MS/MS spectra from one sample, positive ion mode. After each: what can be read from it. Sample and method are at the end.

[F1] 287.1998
strong (>30%): 85.0284 [C4H5O2+] 88.0756 149.0599 [C9H9O2+] 163.0753 [C10H11O2+] 191.1063 [C12H15O2+ (C7H12 lost)] 205.1221 [C13H17O2+ (C6H10 lost)] 217.1222 [C14H17O2+ (C5H10 lost)] 245.1533 [C16H21O2+ (C3H6 lost)] 287.1996 [C19H27O2+ (precursor)]
medium (5-30%): 69.0702 [C5H9+] 81.0702 [C6H9+] 95.0860 [C7H11+] 106.0862 109.1008 [C8H13+] 123.1169 [C9H15+] 157.0645 [C11H9O+] 165.0910 [C10H13O2+] 175.0749 [C11H11O2+] 189.0900 [C12H13O2+ (C7H14 lost)] 203.1069 [C13H15O2+ (C6H12 lost)] 227.2012 231.1369 [C15H19O2+ (C4H8 lost)]
Identity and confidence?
The ion is C19H27O2+. Class: Prenol lipids. Observed at 5.2 min.

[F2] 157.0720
strong (>30%): 114.0662 [C4H8N3O+ (HNCO lost)]
medium (5-30%): 55.0547 56.9653 70.0655 [C4H8N+ (CHN3O2 lost)] 83.0493 98.0599 110.0712 111.0553 112.0757 115.9642 116.0707 125.0026 133.9748 135.0077 140.0706 157.0728 [C5H9N4O2+ (precursor)]
weak (<5%): 74.9378 86.0713 [C3H8N3+ (C2HNO2 lost)] 97.0648 112.1121 115.0866 140.0456 [C5H6N3O2+ (NH3 lost)]
What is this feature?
Ion C5H9N4O2+, likely [M+H]+ of C5H8N4O2; structure open. Observed at 5.2 min.

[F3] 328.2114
strong (>30%): 85.0286 [C4H5O2+] 98.9842 130.0499 [C5H8NO3+] 148.0606 [C5H10NO4+]
medium (5-30%): 60.0810 [C3H10N+] 72.0810 [C4H10N+] 81.0701 [C6H9+] 84.0446 [C4H6NO+] 89.0594 118.0865 [C5H12NO2+] 121.1006 [C9H13+] 123.1168 [C9H15+] 163.1483 [C12H19+] 165.1266 [C11H17O+] 174.9928 175.0384 [C10H7O3+] 209.1174 [C12H17O3+]
weak (<5%): 55.0549 [C4H7+] 61.0400 202.1066 [C9H16NO4+] 317.0647
Which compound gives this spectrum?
acylcarnitine; CAR 10:2;O; C17H29NO5; [M+H]+. The places of the oxygens and of any double bond are not determined. Observed at 5.2 min.

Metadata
Organism: Homo sapiens
Acquired on: Q Exactive
Preparation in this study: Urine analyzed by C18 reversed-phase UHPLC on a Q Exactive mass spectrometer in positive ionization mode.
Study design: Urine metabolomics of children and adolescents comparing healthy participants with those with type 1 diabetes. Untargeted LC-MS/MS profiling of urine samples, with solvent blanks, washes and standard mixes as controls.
Material: urine
Clinical group: healthy
Method: C18 RP-UHPLC positive mode, Q Exactive
Title: SEED Grants - - Urine
